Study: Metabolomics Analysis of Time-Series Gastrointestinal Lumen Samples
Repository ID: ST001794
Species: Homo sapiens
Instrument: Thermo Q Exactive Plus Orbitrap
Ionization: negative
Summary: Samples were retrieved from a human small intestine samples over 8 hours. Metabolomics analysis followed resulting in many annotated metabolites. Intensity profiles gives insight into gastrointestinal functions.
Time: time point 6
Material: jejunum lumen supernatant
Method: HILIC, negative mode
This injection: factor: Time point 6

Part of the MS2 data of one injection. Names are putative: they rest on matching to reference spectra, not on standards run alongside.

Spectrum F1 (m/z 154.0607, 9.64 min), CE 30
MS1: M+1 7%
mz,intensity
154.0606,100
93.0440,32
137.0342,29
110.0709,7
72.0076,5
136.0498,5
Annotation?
Composition C6H8N3O2-; not identified further. Likely class: Carboxylic acids and derivatives. Confidence 1.00.
Annotated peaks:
- 154.0606 C6H8N3O2- (precursor)
- 137.0342 C6H5N2O2- loss of NH3
- 136.0498 C6H6N3O- loss of H2O
- 110.0709 C5H8N3- loss of CO2
- 93.0440 C5H5N2- loss of CH3NO2
- 72.0076 C2H2NO2- loss of C4H6N2

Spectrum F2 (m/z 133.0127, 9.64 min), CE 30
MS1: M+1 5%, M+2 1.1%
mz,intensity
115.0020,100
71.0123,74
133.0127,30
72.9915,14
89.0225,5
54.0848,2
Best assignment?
Composition C4H5O5-; not identified further. Confidence 0.92.
Annotated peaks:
- 133.0127 C4H5O5- (precursor)
- 115.0020 C4H3O4- loss of H2O
- 89.0225 C3H5O3- loss of CO2
- 72.9915 C2HO3- loss of C2H4O2
- 71.0123 C3H3O2- loss of CH2O3

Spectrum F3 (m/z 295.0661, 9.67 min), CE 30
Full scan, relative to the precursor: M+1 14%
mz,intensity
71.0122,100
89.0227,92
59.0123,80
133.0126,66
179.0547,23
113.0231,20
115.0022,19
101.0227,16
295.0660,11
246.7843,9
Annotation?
C10H15O10-; most likely C10H16O10 as [M-H]-. No structure assigned. Confidence 0.99.
Annotated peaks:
- 295.0660 C10H15O10- (precursor)
- 179.0547 C6H11O6- loss of C4H4O4
- 133.0126 C4H5O5- loss of C6H10O5
- 115.0022 C4H3O4- loss of C6H12O6
- 113.0231 C5H5O3- loss of C5H10O7
- 101.0227 C4H5O3- loss of C6H10O7
- 89.0227 C3H5O3-
- 71.0122 C3H3O2-
- 59.0123 C2H3O2-
Possible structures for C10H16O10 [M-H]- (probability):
- Malic acid-1-O-glucopyranoside, O=C(O)CC(OC1OC(CO)C(O)C(O)C1O)C(=O)O (11%)
- O=C(O)CC(O)C(=O)OCC1(O)OC(CO)C(O)C1O (in silico) (7%)
- O=C(O)CC(O)C(=O)OCC1OC(O)C(O)C(O)C1O (7%)
- O=CC(OC(=O)C(O)CC(=O)O)C(O)C(O)C(O)CO (5%)
- none of these (70%)

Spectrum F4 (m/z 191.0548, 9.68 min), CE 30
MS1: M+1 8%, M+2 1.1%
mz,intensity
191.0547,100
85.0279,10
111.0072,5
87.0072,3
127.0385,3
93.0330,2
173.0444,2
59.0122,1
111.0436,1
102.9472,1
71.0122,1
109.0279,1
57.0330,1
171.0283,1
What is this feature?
C7H12O6, seen as [M-H]-. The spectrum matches Quinic acid, O=C(O)C1(O)CC(O)C(O)C(O)C1 (MSI level 2). Compound class: Organooxygen compounds.
Annotated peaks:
- 191.0547 C7H11O6- (precursor)
- 173.0444 C7H9O5- loss of H2O
- 127.0385 C6H7O3- loss of CH2O2 + H2O
- 111.0436 C6H7O2- loss of CH4O4
- 109.0279 C6H5O2- loss of CH6O4
- 93.0330 C6H5O- loss of CH6O5
- 87.0072 C3H3O3- loss of C4H8O3
- 85.0279 C4H5O2- loss of C3H6O4
- 71.0122 C3H3O2- loss of C4H8O4
- 59.0122 C2H3O2- acetate or sugar cross-ring ion

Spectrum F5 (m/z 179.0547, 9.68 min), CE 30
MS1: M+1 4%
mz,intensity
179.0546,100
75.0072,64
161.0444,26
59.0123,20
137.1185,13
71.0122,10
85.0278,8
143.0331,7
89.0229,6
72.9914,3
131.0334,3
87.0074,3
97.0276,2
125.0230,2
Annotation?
Composition C6H11O6-; not identified further. Confidence 1.00.
Annotated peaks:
- 179.0546 C6H11O6- (precursor)
- 161.0444 C6H9O5- loss of H2O
- 143.0331 C6H7O4- loss of 2 H2O
- 131.0334 C5H7O4- loss of CH4O2
- 89.0229 C3H5O3- loss of C3H6O3
- 87.0074 C3H3O3- loss of C3H8O3
- 85.0278 C4H5O2- loss of C2H6O4
- 75.0072 C2H3O3- loss of C4H8O3
- 72.9914 C2HO3- loss of C4H10O3
- 71.0122 C3H3O2- loss of C3H8O4
- 59.0123 C2H3O2- loss of C4H8O4

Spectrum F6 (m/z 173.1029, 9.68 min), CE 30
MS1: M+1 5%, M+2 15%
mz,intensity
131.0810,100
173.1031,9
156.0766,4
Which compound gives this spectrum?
[M-H]- of C6H14N4O2: Arginine, NC(N)=NCCCC(N)C(=O)O. Likely class: Carboxylic acids and derivatives. Confidence 0.92.
Annotated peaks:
- 173.1031 C6H13N4O2- (precursor)
- 131.0810 C5H11N2O2- loss of CH2N2
Possible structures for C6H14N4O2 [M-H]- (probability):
- Arginine, NC(N)=NCCCC(N)C(=O)O (92%)
- none of these (8%)

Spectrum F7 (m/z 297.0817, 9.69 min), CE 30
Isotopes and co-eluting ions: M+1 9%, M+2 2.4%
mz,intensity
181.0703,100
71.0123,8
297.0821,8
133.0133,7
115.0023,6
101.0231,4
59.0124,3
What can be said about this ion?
C10H17O10-; most likely C10H18O10 as [M-H]-. No structure assigned. Confidence 0.99.
Annotated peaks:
- 297.0821 C10H17O10- (precursor)
- 181.0703 C6H13O6- loss of C4H4O4
- 133.0133 C4H5O5- loss of C6H12O5
- 115.0023 C4H3O4- loss of C6H14O6
- 101.0231 C4H5O3- loss of C6H12O7
- 71.0123 C3H3O2-
Possible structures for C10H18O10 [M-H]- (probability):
- O=C(O)CC(OCC(O)C(O)C(O)C(O)CO)C(=O)O (25%)
- O=C(O)CC(O)C(=O)OCC(O)C(O)C(O)C(O)CO (22%)
- O=C(CC(O)C(=O)O)OCC(O)C(O)C(O)C(O)CO (11%)
- none of these (42%)

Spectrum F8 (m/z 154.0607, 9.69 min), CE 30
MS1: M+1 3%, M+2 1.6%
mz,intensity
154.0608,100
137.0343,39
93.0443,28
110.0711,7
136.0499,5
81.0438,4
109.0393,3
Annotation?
C6H9N3O2, seen as [M-H]-. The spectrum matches histidine, NC(Cc1cnc[nH]1)C(=O)O (MSI level 2). Regioisomers cannot be ruled out by MS2. Class: Organic acids and derivatives > Carboxylic acids and derivatives.
Annotated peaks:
- 154.0608 C6H8N3O2- (precursor)
- 137.0343 C6H5N2O2- loss of NH3
- 136.0499 C6H6N3O- loss of H2O
- 110.0711 C5H8N3- loss of CO2
- 109.0393 C5H5N2O- loss of CH3NO
- 93.0443 C5H5N2- loss of CH3NO2
- 81.0438 C4H5N2- loss of C2H3NO2

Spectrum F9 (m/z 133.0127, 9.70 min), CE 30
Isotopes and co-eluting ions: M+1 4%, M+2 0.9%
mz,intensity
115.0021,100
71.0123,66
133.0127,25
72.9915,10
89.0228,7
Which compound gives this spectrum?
Composition C4H5O5-; not identified further. Confidence 0.92.
Annotated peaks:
- 133.0127 C4H5O5- (precursor)
- 115.0021 C4H3O4- loss of H2O
- 89.0228 C3H5O3- loss of CO2
- 72.9915 C2HO3- loss of C2H4O2
- 71.0123 C3H3O2- loss of CH2O3

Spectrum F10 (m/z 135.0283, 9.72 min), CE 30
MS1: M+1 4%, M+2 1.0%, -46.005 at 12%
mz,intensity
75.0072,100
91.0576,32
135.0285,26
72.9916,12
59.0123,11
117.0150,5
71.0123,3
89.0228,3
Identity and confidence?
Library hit: Threonic acid; C4H8O5; [M-H]-; O=C(O)C(O)C(O)CO. No standard was run, so an isomer is possible. Compound class: Organic oxygen compounds > Organooxygen compounds.
Annotated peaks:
- 135.0285 C4H7O5- (precursor)
- 89.0228 C3H5O3- loss of CH2O2
- 75.0072 C2H3O3- loss of C2H4O2
- 72.9916 C2HO3- loss of C2H6O2
- 71.0123 C3H3O2- loss of CH2O2 + H2O
- 59.0123 C2H3O2- acetate or sugar cross-ring ion

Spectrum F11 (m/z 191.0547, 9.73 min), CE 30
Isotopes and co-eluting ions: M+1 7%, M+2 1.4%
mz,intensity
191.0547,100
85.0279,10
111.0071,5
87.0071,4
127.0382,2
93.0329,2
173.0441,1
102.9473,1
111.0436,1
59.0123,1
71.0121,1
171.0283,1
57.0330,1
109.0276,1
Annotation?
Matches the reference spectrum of Quinic acid. Formula C7H12O6, ion [M-H]-, structure O=C(O)C1(O)CC(O)C(O)C(O)C1. A positional isomer or stereoisomer could give the same spectrum. (Organic oxygen compounds / Organooxygen compounds).
Annotated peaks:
- 191.0547 C7H11O6- (precursor)
- 173.0441 C7H9O5- loss of H2O
- 127.0382 C6H7O3- loss of CH2O2 + H2O
- 111.0436 C6H7O2- loss of CH4O4
- 109.0276 C6H5O2- loss of CH6O4
- 93.0329 C6H5O- loss of CH6O5
- 87.0071 C3H3O3- loss of C4H8O3
- 85.0279 C4H5O2- loss of C3H6O4
- 71.0121 C3H3O2- loss of C4H8O4
- 59.0123 C2H3O2- acetate or sugar cross-ring ion

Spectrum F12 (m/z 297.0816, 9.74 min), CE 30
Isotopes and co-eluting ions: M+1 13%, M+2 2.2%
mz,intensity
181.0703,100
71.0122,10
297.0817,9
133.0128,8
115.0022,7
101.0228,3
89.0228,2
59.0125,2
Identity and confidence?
C10H17O10-; most likely C10H18O10 as [M-H]-. No structure assigned. Confidence 0.99.
Annotated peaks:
- 297.0817 C10H17O10- (precursor)
- 181.0703 C6H13O6- loss of C4H4O4
- 133.0128 C4H5O5- loss of C6H12O5
- 115.0022 C4H3O4- loss of C6H14O6
- 71.0122 C3H3O2-
Possible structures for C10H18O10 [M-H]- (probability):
- O=C(O)CC(OCC(O)C(O)C(O)C(O)CO)C(=O)O (25%)
- O=C(O)CC(O)C(=O)OCC(O)C(O)C(O)C(O)CO (22%)
- O=C(CC(O)C(=O)O)OCC(O)C(O)C(O)C(O)CO (11%)
- none of these (42%)

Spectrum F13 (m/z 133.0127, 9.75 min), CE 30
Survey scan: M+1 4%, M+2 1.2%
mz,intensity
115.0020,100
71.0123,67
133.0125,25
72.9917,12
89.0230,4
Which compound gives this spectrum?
Composition C4H5O5-; not identified further. Confidence 0.92.
Annotated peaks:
- 133.0125 C4H5O5- (precursor)
- 115.0020 C4H3O4- loss of H2O
- 72.9917 C2HO3- loss of C2H4O2
- 71.0123 C3H3O2- loss of CH2O3

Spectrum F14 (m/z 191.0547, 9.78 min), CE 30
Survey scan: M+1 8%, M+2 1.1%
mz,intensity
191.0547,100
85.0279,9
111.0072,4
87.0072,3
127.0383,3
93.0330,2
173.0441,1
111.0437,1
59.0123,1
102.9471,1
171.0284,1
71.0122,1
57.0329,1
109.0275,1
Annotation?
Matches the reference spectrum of Quinic acid. Formula C7H12O6, ion [M-H]-, structure O=C(O)C1(O)CC(O)C(O)C(O)C1. A positional isomer or stereoisomer could give the same spectrum. Compound class: Organic oxygen compounds / Organooxygen compounds.
Annotated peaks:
- 191.0547 C7H11O6- (precursor)
- 173.0441 C7H9O5- loss of H2O
- 127.0383 C6H7O3- loss of CH2O2 + H2O
- 111.0437 C6H7O2- loss of CH4O4
- 109.0275 C6H5O2- loss of CH6O4
- 93.0330 C6H5O- loss of CH6O5
- 87.0072 C3H3O3- loss of C4H8O3
- 85.0279 C4H5O2- loss of C3H6O4
- 71.0122 C3H3O2- loss of C4H8O4
- 59.0123 C2H3O2- acetate or sugar cross-ring ion

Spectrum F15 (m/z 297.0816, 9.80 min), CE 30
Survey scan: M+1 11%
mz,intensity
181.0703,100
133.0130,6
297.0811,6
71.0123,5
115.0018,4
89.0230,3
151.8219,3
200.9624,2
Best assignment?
C10H17O10-; most likely C10H18O10 as [M-H]-. No structure assigned. Confidence 0.99.
Annotated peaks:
- 297.0811 C10H17O10- (precursor)
- 181.0703 C6H13O6- loss of C4H4O4
- 133.0130 C4H5O5- loss of C6H12O5
- 115.0018 C4H3O4- loss of C6H14O6
- 71.0123 C3H3O2-
Possible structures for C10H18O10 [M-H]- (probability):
- O=C(O)CC(OCC(O)C(O)C(O)C(O)CO)C(=O)O (25%)
- O=C(O)CC(O)C(=O)OCC(O)C(O)C(O)C(O)CO (22%)
- O=C(CC(O)C(=O)O)OCC(O)C(O)C(O)C(O)CO (11%)
- none of these (42%)

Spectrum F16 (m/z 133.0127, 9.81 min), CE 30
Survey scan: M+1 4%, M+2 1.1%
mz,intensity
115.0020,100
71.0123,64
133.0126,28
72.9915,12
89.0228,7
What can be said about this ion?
Composition C4H5O5-; not identified further. Confidence 0.92.
Annotated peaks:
- 133.0126 C4H5O5- (precursor)
- 115.0020 C4H3O4- loss of H2O
- 89.0228 C3H5O3- loss of CO2
- 72.9915 C2HO3- loss of C2H4O2
- 71.0123 C3H3O2- loss of CH2O3

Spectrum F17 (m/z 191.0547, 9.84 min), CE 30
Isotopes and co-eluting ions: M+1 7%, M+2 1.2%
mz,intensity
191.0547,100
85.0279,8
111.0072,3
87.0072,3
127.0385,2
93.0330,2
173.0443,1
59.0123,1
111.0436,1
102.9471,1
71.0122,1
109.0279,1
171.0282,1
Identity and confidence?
Quinic acid, C7H12O6, [M-H]-, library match (level 2). SMILES C1(O)CC(O)(C(=O)O)CC(O)C1O A positional isomer or stereoisomer could give the same spectrum. Class: Organic oxygen compounds / Organooxygen compounds.
Annotated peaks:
- 191.0547 C7H11O6- (precursor)
- 173.0443 C7H9O5- loss of H2O
- 127.0385 C6H7O3- loss of CH2O2 + H2O
- 111.0436 C6H7O2- loss of CH4O4
- 109.0279 C6H5O2- loss of CH6O4
- 93.0330 C6H5O- loss of CH6O5
- 87.0072 C3H3O3- loss of C4H8O3
- 85.0279 C4H5O2- loss of C3H6O4
- 71.0122 C3H3O2- loss of C4H8O4
- 59.0123 C2H3O2- acetate or sugar cross-ring ion

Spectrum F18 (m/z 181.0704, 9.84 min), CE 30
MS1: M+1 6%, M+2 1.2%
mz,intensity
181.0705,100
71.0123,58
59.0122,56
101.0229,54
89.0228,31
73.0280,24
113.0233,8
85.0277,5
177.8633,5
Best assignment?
Tentative: Mannitol (C6H14O6, [M-H]-), OC(C(O)CO)C(O)C(O)CO, or a close isomer. Compound class: Organic oxygen compounds / Organooxygen compounds. Possibly an in-source product of F15.
Annotated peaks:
- 181.0705 C6H13O6- (precursor)
- 101.0229 C4H5O3- loss of C2H8O3
- 89.0228 C3H5O3- loss of C3H8O3
- 73.0280 C3H5O2- loss of C3H8O4
- 71.0123 C3H3O2- loss of C3H10O4
- 59.0122 C2H3O2- loss of C4H10O4
